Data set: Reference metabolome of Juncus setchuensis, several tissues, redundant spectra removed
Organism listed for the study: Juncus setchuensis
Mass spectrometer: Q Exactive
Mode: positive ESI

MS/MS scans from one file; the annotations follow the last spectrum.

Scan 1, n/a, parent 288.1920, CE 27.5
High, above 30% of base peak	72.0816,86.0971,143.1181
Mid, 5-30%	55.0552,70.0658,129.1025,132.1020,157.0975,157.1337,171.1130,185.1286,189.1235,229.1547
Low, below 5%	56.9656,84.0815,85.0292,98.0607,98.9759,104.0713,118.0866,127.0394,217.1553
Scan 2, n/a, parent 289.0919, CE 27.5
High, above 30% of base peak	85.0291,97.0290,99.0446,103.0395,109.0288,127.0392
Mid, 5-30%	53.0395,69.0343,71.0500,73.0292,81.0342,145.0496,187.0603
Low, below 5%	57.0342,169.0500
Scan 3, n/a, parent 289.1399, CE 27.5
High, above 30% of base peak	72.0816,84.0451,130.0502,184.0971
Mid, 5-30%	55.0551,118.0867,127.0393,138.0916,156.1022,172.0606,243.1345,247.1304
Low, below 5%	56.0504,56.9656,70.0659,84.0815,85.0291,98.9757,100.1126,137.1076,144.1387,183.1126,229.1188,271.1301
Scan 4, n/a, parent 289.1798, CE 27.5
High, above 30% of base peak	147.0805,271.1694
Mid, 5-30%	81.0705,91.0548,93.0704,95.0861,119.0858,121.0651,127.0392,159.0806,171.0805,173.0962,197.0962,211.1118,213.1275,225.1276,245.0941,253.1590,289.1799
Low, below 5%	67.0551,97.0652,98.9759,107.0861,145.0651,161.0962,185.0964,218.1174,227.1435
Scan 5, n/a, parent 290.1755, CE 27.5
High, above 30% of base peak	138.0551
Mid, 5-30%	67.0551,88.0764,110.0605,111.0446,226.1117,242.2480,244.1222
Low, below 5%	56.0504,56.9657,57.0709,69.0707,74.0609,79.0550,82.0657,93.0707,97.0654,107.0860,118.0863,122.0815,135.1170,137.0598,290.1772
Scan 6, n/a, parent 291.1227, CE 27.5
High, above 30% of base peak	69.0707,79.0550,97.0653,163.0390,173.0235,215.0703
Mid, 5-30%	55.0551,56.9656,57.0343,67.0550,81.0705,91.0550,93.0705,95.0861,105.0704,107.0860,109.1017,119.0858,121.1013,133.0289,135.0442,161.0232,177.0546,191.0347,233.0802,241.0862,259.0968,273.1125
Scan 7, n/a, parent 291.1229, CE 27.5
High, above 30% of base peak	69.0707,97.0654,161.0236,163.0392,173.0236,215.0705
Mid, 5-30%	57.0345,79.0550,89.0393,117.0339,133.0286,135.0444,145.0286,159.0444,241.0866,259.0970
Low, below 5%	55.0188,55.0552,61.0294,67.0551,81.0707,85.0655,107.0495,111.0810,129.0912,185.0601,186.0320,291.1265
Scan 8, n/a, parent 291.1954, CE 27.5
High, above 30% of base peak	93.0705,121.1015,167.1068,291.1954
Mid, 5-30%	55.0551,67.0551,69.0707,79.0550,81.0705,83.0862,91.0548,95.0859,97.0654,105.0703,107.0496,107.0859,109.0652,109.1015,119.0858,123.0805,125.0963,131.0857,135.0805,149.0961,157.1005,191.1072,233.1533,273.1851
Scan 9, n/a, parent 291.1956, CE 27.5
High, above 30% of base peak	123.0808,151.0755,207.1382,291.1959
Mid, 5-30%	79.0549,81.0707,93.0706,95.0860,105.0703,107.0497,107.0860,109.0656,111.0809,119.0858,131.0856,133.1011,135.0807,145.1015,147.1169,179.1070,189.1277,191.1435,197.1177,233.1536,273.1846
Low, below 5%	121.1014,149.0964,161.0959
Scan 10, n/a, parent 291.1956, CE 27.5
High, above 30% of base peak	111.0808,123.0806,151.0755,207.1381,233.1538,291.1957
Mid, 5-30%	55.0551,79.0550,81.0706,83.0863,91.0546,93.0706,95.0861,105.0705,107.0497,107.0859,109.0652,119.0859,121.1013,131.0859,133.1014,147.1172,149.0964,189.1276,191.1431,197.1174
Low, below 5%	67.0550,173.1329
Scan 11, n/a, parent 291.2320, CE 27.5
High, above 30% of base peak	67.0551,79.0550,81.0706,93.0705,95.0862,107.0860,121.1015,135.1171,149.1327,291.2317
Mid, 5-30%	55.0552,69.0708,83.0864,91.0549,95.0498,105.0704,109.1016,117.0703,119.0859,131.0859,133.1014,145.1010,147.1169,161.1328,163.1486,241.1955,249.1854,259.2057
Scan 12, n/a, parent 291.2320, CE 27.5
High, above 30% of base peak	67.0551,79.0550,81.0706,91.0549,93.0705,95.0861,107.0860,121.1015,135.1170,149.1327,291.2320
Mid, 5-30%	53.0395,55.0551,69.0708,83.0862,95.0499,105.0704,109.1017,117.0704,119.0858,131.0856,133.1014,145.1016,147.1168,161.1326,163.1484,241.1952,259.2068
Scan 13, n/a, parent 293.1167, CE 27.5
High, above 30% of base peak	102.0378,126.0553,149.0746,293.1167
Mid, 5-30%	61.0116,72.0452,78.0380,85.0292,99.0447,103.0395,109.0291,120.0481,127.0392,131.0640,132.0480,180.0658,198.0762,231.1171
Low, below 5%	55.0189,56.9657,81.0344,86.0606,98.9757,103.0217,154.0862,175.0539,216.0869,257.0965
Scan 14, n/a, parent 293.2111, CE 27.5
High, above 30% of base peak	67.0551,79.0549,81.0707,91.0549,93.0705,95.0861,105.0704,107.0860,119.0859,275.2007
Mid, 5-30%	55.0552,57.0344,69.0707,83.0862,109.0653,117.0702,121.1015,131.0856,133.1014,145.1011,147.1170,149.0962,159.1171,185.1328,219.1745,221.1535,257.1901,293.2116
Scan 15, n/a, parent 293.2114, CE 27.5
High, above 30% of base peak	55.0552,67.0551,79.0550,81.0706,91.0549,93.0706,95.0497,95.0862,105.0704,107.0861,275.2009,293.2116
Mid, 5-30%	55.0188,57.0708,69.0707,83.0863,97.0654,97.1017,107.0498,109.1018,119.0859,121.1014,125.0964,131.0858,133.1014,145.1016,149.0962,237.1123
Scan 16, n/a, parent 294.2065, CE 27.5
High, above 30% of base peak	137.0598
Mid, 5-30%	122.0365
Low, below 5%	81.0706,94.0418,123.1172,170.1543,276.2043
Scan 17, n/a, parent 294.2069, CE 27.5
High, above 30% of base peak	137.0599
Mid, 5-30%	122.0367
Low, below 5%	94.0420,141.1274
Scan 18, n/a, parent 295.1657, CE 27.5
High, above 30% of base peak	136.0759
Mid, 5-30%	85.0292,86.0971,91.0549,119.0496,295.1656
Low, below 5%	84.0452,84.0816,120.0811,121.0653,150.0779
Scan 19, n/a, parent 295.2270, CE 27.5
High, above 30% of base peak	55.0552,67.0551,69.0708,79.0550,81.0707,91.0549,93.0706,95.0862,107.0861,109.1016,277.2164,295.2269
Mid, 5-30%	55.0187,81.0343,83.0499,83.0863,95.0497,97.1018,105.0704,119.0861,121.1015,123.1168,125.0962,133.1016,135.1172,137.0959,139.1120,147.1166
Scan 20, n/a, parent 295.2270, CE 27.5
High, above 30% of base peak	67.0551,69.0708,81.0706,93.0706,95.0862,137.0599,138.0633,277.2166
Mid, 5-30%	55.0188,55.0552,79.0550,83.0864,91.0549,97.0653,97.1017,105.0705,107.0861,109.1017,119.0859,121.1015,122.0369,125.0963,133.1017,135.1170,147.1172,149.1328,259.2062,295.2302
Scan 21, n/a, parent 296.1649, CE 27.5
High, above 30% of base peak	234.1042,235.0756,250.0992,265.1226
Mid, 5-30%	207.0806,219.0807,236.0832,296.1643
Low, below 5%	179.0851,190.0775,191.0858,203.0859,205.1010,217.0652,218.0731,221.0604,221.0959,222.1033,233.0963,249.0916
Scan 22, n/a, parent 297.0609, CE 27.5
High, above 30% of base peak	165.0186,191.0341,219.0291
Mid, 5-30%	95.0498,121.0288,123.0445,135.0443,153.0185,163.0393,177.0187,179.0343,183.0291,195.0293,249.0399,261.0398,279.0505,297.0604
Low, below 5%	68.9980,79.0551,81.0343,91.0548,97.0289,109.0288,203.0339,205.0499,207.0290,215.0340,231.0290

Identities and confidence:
1 (288.1920): C13H26N3O4+; most likely C13H25N3O4 as [M+H]+. No structure assigned. Likely class: Polypeptides. Confidence 0.96.
Candidates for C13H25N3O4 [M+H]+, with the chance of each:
- Val-Gly-Ile, CCC(C)C(NC(=O)CNC(=O)C(N)C(C)C)C(=O)O: 0.36
- Val-Gly-Leu, CC(C)CC(NC(=O)CNC(=O)C(N)C(C)C)C(=O)O: 0.09
- other: 0.55
Annotated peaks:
- m/z 55.0552 C4H7+
- m/z 70.0658 C4H8N+
- m/z 72.0816 C4H10N+
- m/z 86.0971 C5H12N+
- m/z 104.0713 C4H10NO2+ loss of C9H16N2O2
- m/z 127.0394 C6H7O3+ loss of C7H19N3O
- m/z 129.1025 C6H13N2O+ loss of C7H13NO3
- m/z 132.1020 C6H14NO2+ loss of C7H12N2O2
- m/z 143.1181 C7H15N2O+ loss of C6H11NO3
- m/z 157.0975 C7H13N2O2+ loss of C6H13NO2
- m/z 157.1337 C8H17N2O+ loss of C5H9NO3
- m/z 171.1130 C8H15N2O2+ loss of C5H11NO2
- m/z 185.1286 C9H17N2O2+ loss of C4H9NO2
- m/z 189.1235 C8H17N2O3+ loss of C5H9NO
- m/z 229.1547 C11H21N2O3+ loss of C2H5NO
2 (289.0919): Ion formula C12H17O8+; adduct and structure open. Confidence 1.00.
Annotated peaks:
- m/z 53.0395 C4H5+
- m/z 69.0343 C4H5O+
- m/z 71.0500 C4H7O+
- m/z 73.0292 C3H5O2+
- m/z 81.0342 C5H5O+
- m/z 85.0291 C4H5O2+
- m/z 97.0290 C5H5O2+ loss of C7H12O6
- m/z 99.0446 C5H7O2+ loss of C7H10O6
- m/z 103.0395 C4H7O3+ loss of C8H10O5
- m/z 109.0288 C6H5O2+ loss of C6H12O6
- m/z 127.0392 C6H7O3+ loss of C6H10O5
- m/z 145.0496 C6H9O4+ loss of C6H8O4
- m/z 187.0603 C8H11O5+ loss of C4H6O3
3 (289.1399): C12H21N2O6+; most likely C12H20N2O6 as [M+H]+. No structure assigned. Likely class: Carboxylic acids and derivatives.
Candidates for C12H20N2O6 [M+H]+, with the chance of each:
- CC(=O)NC(CCC(=O)NC(C(=O)O)C(C)C)C(=O)O (in silico): 0.22
- other: 0.78
Annotated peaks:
- m/z 55.0551 C4H7+
- m/z 72.0816 C4H10N+
- m/z 84.0451 C4H6NO+
- m/z 118.0867 C5H12NO2+ loss of C7H9NO4
- m/z 127.0393 C6H7O3+ loss of C6H14N2O3
- m/z 130.0502 C5H8NO3+ loss of C7H13NO3
- m/z 138.0916 C8H12NO+ loss of C4H9NO5
- m/z 156.1022 C8H14NO2+ loss of C4H7NO4
- m/z 172.0606 C7H10NO4+ loss of C5H11NO2
- m/z 184.0971 C9H14NO3+ loss of C3H7NO3
- m/z 229.1188 C10H17N2O4+ loss of C2H4O2
- m/z 243.1345 C11H19N2O4+ loss of CH2O2
- m/z 247.1304 C10H19N2O5+ loss of C2H2O
4 (289.1798): Ion formula C18H25O3+; adduct and structure open. Confidence 1.00.
Annotated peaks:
- m/z 67.0551 C5H7+
- m/z 81.0705 C6H9+
- m/z 91.0548 C7H7+ loss of C11H18O3
- m/z 93.0704 C7H9+ loss of C11H16O3
- m/z 95.0861 C7H11+ loss of C11H14O3
- m/z 107.0861 C8H11+ loss of C10H14O3
- m/z 119.0858 C9H11+ loss of C9H14O3
- m/z 121.0651 C8H9O+ loss of C10H16O2
- m/z 127.0392 C6H7O3+ loss of C12H18
- m/z 147.0805 C10H11O+ loss of C8H14O2
- m/z 159.0806 C11H11O+ loss of C7H14O2
- m/z 161.0962 C11H13O+ loss of C7H12O2
- m/z 171.0805 C12H11O+ loss of C6H14O2
- m/z 173.0962 C12H13O+ loss of C6H12O2
- m/z 211.1118 C15H15O+ loss of C3H10O2
- m/z 213.1275 C15H17O+ loss of C3H8O2
- m/z 225.1276 C16H17O+ loss of C2H8O2
- m/z 227.1435 C16H19O+ loss of C2H6O2
- m/z 253.1590 C18H21O+ loss of 2 H2O
- m/z 271.1694 C18H23O2+ loss of H2O
- m/z 289.1799 C18H25O3+ (precursor)
5 (290.1755): Ion formula C17H24NO3+; adduct and structure open. Confidence 1.00.
Annotated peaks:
- m/z 67.0551 C5H7+
- m/z 88.0764 C4H10NO+
- m/z 110.0605 C6H8NO+ loss of C11H16O2
- m/z 111.0446 C6H7O2+ loss of C11H17NO
- m/z 138.0551 C7H8NO2+ loss of C10H16O
- m/z 290.1772 C17H24NO3+ (precursor)
6 (291.1227): Ion formula C16H19O5+; adduct and structure open.
Annotated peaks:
- m/z 55.0551 C4H7+
- m/z 57.0343 C3H5O+
- m/z 67.0550 C5H7+
- m/z 69.0707 C5H9+
- m/z 79.0550 C6H7+
- m/z 81.0705 C6H9+
- m/z 91.0550 C7H7+
- m/z 93.0705 C7H9+ loss of C9H10O5
- m/z 95.0861 C7H11+ loss of C9H8O5
- m/z 97.0653 C6H9O+ loss of C10H10O4
- m/z 105.0704 C8H9+ loss of C8H10O5
- m/z 107.0860 C8H11+ loss of C8H8O5
- m/z 109.1017 C8H13+ loss of C8H6O5
- m/z 119.0858 C9H11+ loss of C7H8O5
- m/z 121.1013 C9H13+ loss of C7H6O5
- m/z 133.0289 C8H5O2+ loss of C8H14O3
- m/z 135.0442 C8H7O2+ loss of C8H12O3
- m/z 161.0232 C9H5O3+ loss of C7H14O2
- m/z 163.0390 C9H7O3+ loss of C7H12O2
- m/z 177.0546 C10H9O3+ loss of C6H10O2
- m/z 191.0347 C10H7O4+ loss of C6H12O
- m/z 215.0703 C13H11O3+ loss of C3H8O2
- m/z 241.0862 C15H13O3+ loss of CH6O2
- m/z 259.0968 C15H15O4+ loss of CH4O
- m/z 273.1125 C16H17O4+ loss of H2O
7 (291.1229): Ion formula C16H19O5+; adduct and structure open. Confidence 0.97.
Annotated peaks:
- m/z 57.0345 C3H5O+
- m/z 61.0294 C2H5O2+
- m/z 69.0707 C5H9+
- m/z 79.0550 C6H7+
- m/z 89.0393 C7H5+
- m/z 97.0654 C6H9O+ loss of C10H10O4
- m/z 117.0339 C8H5O+ loss of C8H14O4
- m/z 133.0286 C8H5O2+ loss of C8H14O3
- m/z 135.0444 C8H7O2+ loss of C8H12O3
- m/z 145.0286 C9H5O2+ loss of C7H14O3
- m/z 159.0444 C10H7O2+ loss of C6H12O3
- m/z 161.0236 C9H5O3+ loss of C7H14O2
- m/z 163.0392 C9H7O3+ loss of C7H12O2
- m/z 215.0705 C13H11O3+ loss of C3H8O2
- m/z 241.0866 C15H13O3+ loss of CH6O2
- m/z 259.0970 C15H15O4+ loss of CH4O
- m/z 291.1265 C16H19O5+ (precursor)
8 (291.1954): Level 3: related to the [M+H]+ ion of Allethrin, C=CCC1=C(C)C(OC(=O)C2C(C=C(C)C)C2(C)C)CC1=O, with -C (-12.0000 Da). That gives C18H26O3 ([M+H]+). The formula is firmer than the structure.
Annotated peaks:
- m/z 55.0551 C4H7+
- m/z 67.0551 C5H7+
- m/z 69.0707 C5H9+
- m/z 79.0550 C6H7+
- m/z 81.0705 C6H9+
- m/z 83.0862 C6H11+
- m/z 91.0548 C7H7+
- m/z 93.0705 C7H9+ loss of C11H18O3
- m/z 95.0859 C7H11+ loss of C11H16O3
- m/z 97.0654 C6H9O+ loss of C12H18O2
- m/z 105.0703 C8H9+ loss of C10H18O3
- m/z 107.0496 C7H7O+ loss of C11H20O2
- m/z 107.0859 C8H11+ loss of C10H16O3
- m/z 109.0652 C7H9O+ loss of C11H18O2
- m/z 109.1015 C8H13+ loss of C10H14O3
- m/z 119.0858 C9H11+ loss of C9H16O3
- m/z 121.1015 C9H13+ loss of C9H14O3
- m/z 123.0805 C8H11O+ loss of C10H16O2
- m/z 125.0963 C8H13O+ loss of C10H14O2
- m/z 131.0857 C10H11+ loss of C8H16O3
- m/z 135.0805 C9H11O+ loss of C9H16O2
- m/z 149.0961 C10H13O+ loss of C8H14O2
- m/z 167.1068 C10H15O2+ loss of C8H12O
- m/z 291.1954 C18H27O3+ (precursor)
9 (291.1956): Ion formula C18H27O3+; adduct and structure open.
Annotated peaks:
- m/z 79.0549 C6H7+
- m/z 81.0707 C6H9+
- m/z 93.0706 C7H9+ loss of C11H18O3
- m/z 95.0860 C7H11+ loss of C11H16O3
- m/z 105.0703 C8H9+ loss of C10H18O3
- m/z 107.0497 C7H7O+ loss of C11H20O2
- m/z 107.0860 C8H11+ loss of C10H16O3
- m/z 109.0656 C7H9O+ loss of C11H18O2
- m/z 111.0809 C7H11O+ loss of C11H16O2
- m/z 119.0858 C9H11+ loss of C9H16O3
- m/z 121.1014 C9H13+ loss of C9H14O3
- m/z 123.0808 C8H11O+ loss of C10H16O2
- m/z 131.0856 C10H11+ loss of C8H16O3
- m/z 133.1011 C10H13+ loss of C8H14O3
- m/z 135.0807 C9H11O+ loss of C9H16O2
- m/z 145.1015 C11H13+ loss of C7H14O3
- m/z 147.1169 C11H15+ loss of C7H12O3
- m/z 149.0964 C10H13O+ loss of C8H14O2
- m/z 151.0755 C9H11O2+ loss of C9H16O
- m/z 161.0959 C11H13O+ loss of C7H14O2
- m/z 179.1070 C11H15O2+ loss of C7H12O
- m/z 189.1277 C13H17O+ loss of C5H10O2
- m/z 191.1435 C13H19O+ loss of C5H8O2
- m/z 197.1177 C11H17O3+ loss of C7H10
- m/z 207.1382 C13H19O2+ loss of C5H8O
- m/z 233.1536 C15H21O2+ loss of C3H6O
- m/z 273.1846 C18H25O2+ loss of H2O
- m/z 291.1959 C18H27O3+ (precursor)
10 (291.1956): Ion formula C18H27O3+; adduct and structure open.
Annotated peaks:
- m/z 55.0551 C4H7+
- m/z 67.0550 C5H7+
- m/z 79.0550 C6H7+
- m/z 81.0706 C6H9+
- m/z 83.0863 C6H11+
- m/z 91.0546 C7H7+
- m/z 93.0706 C7H9+ loss of C11H18O3
- m/z 95.0861 C7H11+ loss of C11H16O3
- m/z 105.0705 C8H9+ loss of C10H18O3
- m/z 107.0497 C7H7O+ loss of C11H20O2
- m/z 107.0859 C8H11+ loss of C10H16O3
- m/z 109.0652 C7H9O+ loss of C11H18O2
- m/z 111.0808 C7H11O+ loss of C11H16O2
- m/z 119.0859 C9H11+ loss of C9H16O3
- m/z 121.1013 C9H13+ loss of C9H14O3
- m/z 123.0806 C8H11O+ loss of C10H16O2
- m/z 131.0859 C10H11+ loss of C8H16O3
- m/z 133.1014 C10H13+ loss of C8H14O3
- m/z 147.1172 C11H15+ loss of C7H12O3
- m/z 149.0964 C10H13O+ loss of C8H14O2
- m/z 151.0755 C9H11O2+ loss of C9H16O
- m/z 173.1329 C13H17+ loss of C5H10O3
- m/z 189.1276 C13H17O+ loss of C5H10O2
- m/z 191.1431 C13H19O+ loss of C5H8O2
- m/z 197.1174 C11H17O3+ loss of C7H10
- m/z 207.1381 C13H19O2+ loss of C5H8O
- m/z 233.1538 C15H21O2+ loss of C3H6O
- m/z 291.1957 C18H27O3+ (precursor)
11 (291.2320): Ion formula C19H31O2+; adduct and structure open. Likely class: Fatty Acyls. Confidence 1.00.
Annotated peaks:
- m/z 55.0552 C4H7+
- m/z 67.0551 C5H7+
- m/z 69.0708 C5H9+
- m/z 79.0550 C6H7+
- m/z 81.0706 C6H9+
- m/z 83.0864 C6H11+
- m/z 91.0549 C7H7+
- m/z 93.0705 C7H9+ loss of C12H22O2
- m/z 95.0498 C6H7O+ loss of C13H24O
- m/z 95.0862 C7H11+ loss of C12H20O2
- m/z 105.0704 C8H9+ loss of C11H22O2
- m/z 107.0860 C8H11+ loss of C11H20O2
- m/z 109.1016 C8H13+ loss of C11H18O2
- m/z 117.0703 C9H9+ loss of C10H22O2
- m/z 119.0859 C9H11+ loss of C10H20O2
- m/z 121.1015 C9H13+ loss of C10H18O2
- m/z 131.0859 C10H11+ loss of C9H20O2
- m/z 133.1014 C10H13+ loss of C9H18O2
- m/z 135.1171 C10H15+ loss of C9H16O2
- m/z 145.1010 C11H13+ loss of C8H18O2
- m/z 147.1169 C11H15+ loss of C8H16O2
- m/z 149.1327 C11H17+ loss of C8H14O2
- m/z 161.1328 C12H17+ loss of C7H14O2
- m/z 163.1486 C12H19+ loss of C7H12O2
- m/z 241.1955 C18H25+ loss of CH6O2
- m/z 249.1854 C16H25O2+ loss of C3H6
- m/z 259.2057 C18H27O+ loss of CH4O
- m/z 291.2317 C19H31O2+ (precursor)
12 (291.2320): Ion formula C19H31O2+; adduct and structure open. Likely class: Fatty Acyls.
Annotated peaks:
- m/z 53.0395 C4H5+
- m/z 55.0551 C4H7+
- m/z 67.0551 C5H7+
- m/z 69.0708 C5H9+
- m/z 79.0550 C6H7+
- m/z 81.0706 C6H9+
- m/z 83.0862 C6H11+
- m/z 91.0549 C7H7+
- m/z 93.0705 C7H9+ loss of C12H22O2
- m/z 95.0499 C6H7O+ loss of C13H24O
- m/z 95.0861 C7H11+ loss of C12H20O2
- m/z 105.0704 C8H9+ loss of C11H22O2
- m/z 107.0860 C8H11+ loss of C11H20O2
- m/z 109.1017 C8H13+ loss of C11H18O2
- m/z 117.0704 C9H9+ loss of C10H22O2
- m/z 119.0858 C9H11+ loss of C10H20O2
- m/z 121.1015 C9H13+ loss of C10H18O2
- m/z 131.0856 C10H11+ loss of C9H20O2
- m/z 133.1014 C10H13+ loss of C9H18O2
- m/z 135.1170 C10H15+ loss of C9H16O2
- m/z 145.1016 C11H13+ loss of C8H18O2
- m/z 147.1168 C11H15+ loss of C8H16O2
- m/z 149.1327 C11H17+ loss of C8H14O2
- m/z 161.1326 C12H17+ loss of C7H14O2
- m/z 163.1484 C12H19+ loss of C7H12O2
- m/z 241.1952 C18H25+ loss of CH6O2
- m/z 259.2068 C18H27O+ loss of CH4O
- m/z 291.2320 C19H31O2+ (precursor)
13 (293.1167): Ion formula C11H21N2O5S+; adduct and structure open. Confidence 0.91.
Annotated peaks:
- m/z 55.0189 C3H3O+
- m/z 61.0116 C2H5S+
- m/z 72.0452 C3H6NO+
- m/z 78.0380 C2H8NS+
- m/z 85.0292 C4H5O2+
- m/z 86.0606 C4H8NO+
- m/z 98.9757 H3O4S+ loss of C11H18N2O
- m/z 99.0447 C5H7O2+ loss of C6H14N2O3S
- m/z 102.0378 C4H8NS+ loss of C7H13NO5
- m/z 103.0217 C4H7OS+ loss of C7H14N2O4
- m/z 103.0395 C4H7O3+ loss of C7H14N2O2S
- m/z 109.0291 C6H5O2+ loss of C5H16N2O3S
- m/z 120.0481 C4H10NOS+ loss of C7H11NO4
- m/z 126.0553 C6H8NO2+ loss of C5H13NO3S
- m/z 127.0392 C6H7O3+ loss of C5H14N2O2S
- m/z 131.0640 C5H11N2S+ loss of C6H10O5
- m/z 132.0480 C5H10NOS+ loss of C6H11NO4
- m/z 149.0746 C5H13N2OS+ loss of C6H8O4
- m/z 154.0862 C8H12NO2+ loss of C3H9NO3S
- m/z 175.0539 C6H11N2O2S+ loss of C5H10O3
- m/z 180.0658 C9H10NO3+ loss of C2H11NO2S
- m/z 198.0762 C9H12NO4+ loss of C2H9NOS
- m/z 216.0869 C9H14NO5+ loss of C2H7NS
- m/z 231.1171 C10H19N2O2S+ loss of CH2O3
- m/z 257.0965 C11H17N2O3S+ loss of 2 H2O
- m/z 293.1167 C11H21N2O5S+ (precursor)
14 (293.2111): Ion formula C18H29O3+; adduct and structure open.
Annotated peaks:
- m/z 55.0552 C4H7+
- m/z 57.0344 C3H5O+
- m/z 67.0551 C5H7+
- m/z 69.0707 C5H9+
- m/z 79.0549 C6H7+
- m/z 81.0707 C6H9+
- m/z 83.0862 C6H11+
- m/z 91.0549 C7H7+
- m/z 93.0705 C7H9+
- m/z 95.0861 C7H11+ loss of C11H18O3
- m/z 105.0704 C8H9+ loss of C10H20O3
- m/z 107.0860 C8H11+ loss of C10H18O3
- m/z 109.0653 C7H9O+ loss of C11H20O2
- m/z 117.0702 C9H9+ loss of C9H20O3
- m/z 119.0859 C9H11+ loss of C9H18O3
- m/z 121.1015 C9H13+ loss of C9H16O3
- m/z 131.0856 C10H11+ loss of C8H18O3
- m/z 133.1014 C10H13+ loss of C8H16O3
- m/z 145.1011 C11H13+ loss of C7H16O3
- m/z 147.1170 C11H15+ loss of C7H14O3
- m/z 149.0962 C10H13O+ loss of C8H16O2
- m/z 159.1171 C12H15+ loss of C6H14O3
- m/z 219.1745 C15H23O+ loss of C3H6O2
- m/z 221.1535 C14H21O2+ loss of C4H8O
- m/z 257.1901 C18H25O+ loss of 2 H2O
- m/z 275.2007 C18H27O2+ loss of H2O
- m/z 293.2116 C18H29O3+ (precursor)
15 (293.2114): Ion formula C18H29O3+; adduct and structure open. Likely class: Fatty Acyls.
Annotated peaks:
- m/z 55.0188 C3H3O+
- m/z 55.0552 C4H7+
- m/z 57.0708 C4H9+
- m/z 67.0551 C5H7+
- m/z 69.0707 C5H9+
- m/z 79.0550 C6H7+
- m/z 81.0706 C6H9+
- m/z 83.0863 C6H11+
- m/z 91.0549 C7H7+
- m/z 93.0706 C7H9+
- m/z 95.0497 C6H7O+ loss of C12H22O2
- m/z 95.0862 C7H11+ loss of C11H18O3
- m/z 97.0654 C6H9O+ loss of C12H20O2
- m/z 97.1017 C7H13+ loss of C11H16O3
- m/z 105.0704 C8H9+ loss of C10H20O3
- m/z 107.0498 C7H7O+ loss of C11H22O2
- m/z 107.0861 C8H11+ loss of C10H18O3
- m/z 109.1018 C8H13+ loss of C10H16O3
- m/z 119.0859 C9H11+ loss of C9H18O3
- m/z 121.1014 C9H13+ loss of C9H16O3
- m/z 125.0964 C8H13O+ loss of C10H16O2
- m/z 131.0858 C10H11+ loss of C8H18O3
- m/z 133.1014 C10H13+ loss of C8H16O3
- m/z 145.1016 C11H13+ loss of C7H16O3
- m/z 149.0962 C10H13O+ loss of C8H16O2
- m/z 275.2009 C18H27O2+ loss of H2O
- m/z 293.2116 C18H29O3+ (precursor)
16 (294.2065): Ion formula C17H28NO3+; adduct and structure open. Likely class: Phenols. Confidence 1.00.
Annotated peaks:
- m/z 137.0598 C8H9O2+ loss of C9H19NO
17 (294.2069): Ion formula C17H28NO3+; adduct and structure open. Likely class: Phenols.
Annotated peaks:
- m/z 137.0599 C8H9O2+ loss of C9H19NO
18 (295.1657): [M+H]+ of C15H22N2O4: H-Tyr-Leu-OH, CC(C)CC(NC(=O)C(N)Cc1ccc(O)cc1)C(=O)O, or an isomer much like it. Likely class: Carboxylic acids and derivatives. Confidence 0.92.
Candidates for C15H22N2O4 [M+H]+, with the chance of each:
- H-Tyr-Leu-OH, CC(C)CC(NC(=O)C(N)Cc1ccc(O)cc1)C(=O)O: 0.39
- H-Tyr-Ile-OH, CCC(C)C(NC(=O)C(N)Cc1ccc(O)cc1)C(=O)O: 0.09
- other: 0.52
Annotated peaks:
- m/z 85.0292 C4H5O2+
- m/z 86.0971 C5H12N+
- m/z 91.0549 C7H7+
- m/z 119.0496 C8H7O+ loss of C7H16N2O3
- m/z 136.0759 C8H10NO+ loss of C7H13NO3
- m/z 295.1656 C15H23N2O4+ (precursor)
19 (295.2270): Ion formula C18H31O3+; adduct and structure open. Confidence 1.00.
Annotated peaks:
- m/z 55.0187 C3H3O+
- m/z 55.0552 C4H7+
- m/z 67.0551 C5H7+
- m/z 69.0708 C5H9+
- m/z 79.0550 C6H7+
- m/z 81.0343 C5H5O+
- m/z 81.0707 C6H9+
- m/z 83.0499 C5H7O+
- m/z 83.0863 C6H11+
- m/z 91.0549 C7H7+
- m/z 93.0706 C7H9+
- m/z 95.0497 C6H7O+
- m/z 95.0862 C7H11+
- m/z 97.1018 C7H13+ loss of C11H18O3
- m/z 105.0704 C8H9+ loss of C10H22O3
- m/z 107.0861 C8H11+ loss of C10H20O3
- m/z 109.1016 C8H13+ loss of C10H18O3
- m/z 119.0861 C9H11+ loss of C9H20O3
- m/z 121.1015 C9H13+ loss of C9H18O3
- m/z 123.1168 C9H15+ loss of C9H16O3
- m/z 125.0962 C8H13O+ loss of C10H18O2
- m/z 133.1016 C10H13+ loss of C8H18O3
- m/z 135.1172 C10H15+ loss of C8H16O3
- m/z 137.0959 C9H13O+ loss of C9H18O2
- m/z 139.1120 C9H15O+ loss of C9H16O2
- m/z 147.1166 C11H15+ loss of C7H16O3
- m/z 277.2164 C18H29O2+ loss of H2O
- m/z 295.2269 C18H31O3+ (precursor)
20 (295.2270): Ion formula C18H31O3+; adduct and structure open.
Annotated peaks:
- m/z 55.0188 C3H3O+
- m/z 55.0552 C4H7+
- m/z 67.0551 C5H7+
- m/z 69.0708 C5H9+
- m/z 79.0550 C6H7+
- m/z 81.0706 C6H9+
- m/z 83.0864 C6H11+
- m/z 91.0549 C7H7+
- m/z 93.0706 C7H9+
- m/z 95.0862 C7H11+
- m/z 97.0653 C6H9O+ loss of C12H22O2
- m/z 97.1017 C7H13+ loss of C11H18O3
- m/z 105.0705 C8H9+ loss of C10H22O3
- m/z 107.0861 C8H11+ loss of C10H20O3
- m/z 109.1017 C8H13+ loss of C10H18O3
- m/z 119.0859 C9H11+ loss of C9H20O3
- m/z 121.1015 C9H13+ loss of C9H18O3
- m/z 125.0963 C8H13O+ loss of C10H18O2
- m/z 133.1017 C10H13+ loss of C8H18O3
- m/z 135.1170 C10H15+ loss of C8H16O3
- m/z 137.0599 C8H9O2+ loss of C10H22O
- m/z 147.1172 C11H15+ loss of C7H16O3
- m/z 149.1328 C11H17+ loss of C7H14O3
- m/z 259.2062 C18H27O+ loss of 2 H2O
- m/z 277.2166 C18H29O2+ loss of H2O
- m/z 295.2302 C18H31O3+ (precursor)
21 (296.1649): Ion formula C19H22NO2+; adduct and structure open. Likely class: Aporphines. Confidence 1.00.
Annotated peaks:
- m/z 179.0851 C14H11+ loss of C5H11NO2
- m/z 191.0858 C15H11+ loss of C4H11NO2
- m/z 203.0859 C16H11+ loss of C3H11NO2
- m/z 207.0806 C15H11O+ loss of C4H11NO
- m/z 219.0807 C16H11O+ loss of C3H11NO
- m/z 221.0959 C16H13O+ loss of C3H9NO
- m/z 233.0963 C17H13O+ loss of C2H9NO
- m/z 234.1042 C17H14O+•
- m/z 250.0992 C17H14O2+•
- m/z 265.1226 C18H17O2+ loss of CH5N
- m/z 296.1643 C19H22NO2+ (precursor)
22 (297.0609): Ion formula C13H13O8+; adduct and structure open. Confidence 0.99.
Annotated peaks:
- m/z 95.0498 C6H7O+
- m/z 97.0289 C5H5O2+
- m/z 109.0288 C6H5O2+ loss of C7H8O6
- m/z 121.0288 C7H5O2+ loss of C6H8O6
- m/z 123.0445 C7H7O2+ loss of C6H6O6
- m/z 135.0443 C8H7O2+ loss of C5H6O6
- m/z 153.0185 C7H5O4+ loss of C6H8O4
- m/z 163.0393 C9H7O3+ loss of C4H6O5
- m/z 165.0186 C8H5O4+ loss of C5H8O4
- m/z 177.0187 C9H5O4+ loss of C4H8O4
- m/z 179.0343 C9H7O4+ loss of C4H6O4
- m/z 183.0291 C8H7O5+ loss of C5H6O3
- m/z 191.0341 C10H7O4+ loss of C3H6O4
- m/z 195.0293 C9H7O5+ loss of C4H6O3
- m/z 203.0339 C11H7O4+ loss of C2H6O4
- m/z 215.0340 C12H7O4+ loss of CH6O4
- m/z 219.0291 C11H7O5+ loss of C2H6O3
- m/z 231.0290 C12H7O5+ loss of CH6O3
- m/z 249.0399 C12H9O6+ loss of CH4O2
- m/z 261.0398 C13H9O6+ loss of 2 H2O
- m/z 279.0505 C13H11O7+ loss of H2O
- m/z 297.0604 C13H13O8+ (precursor)
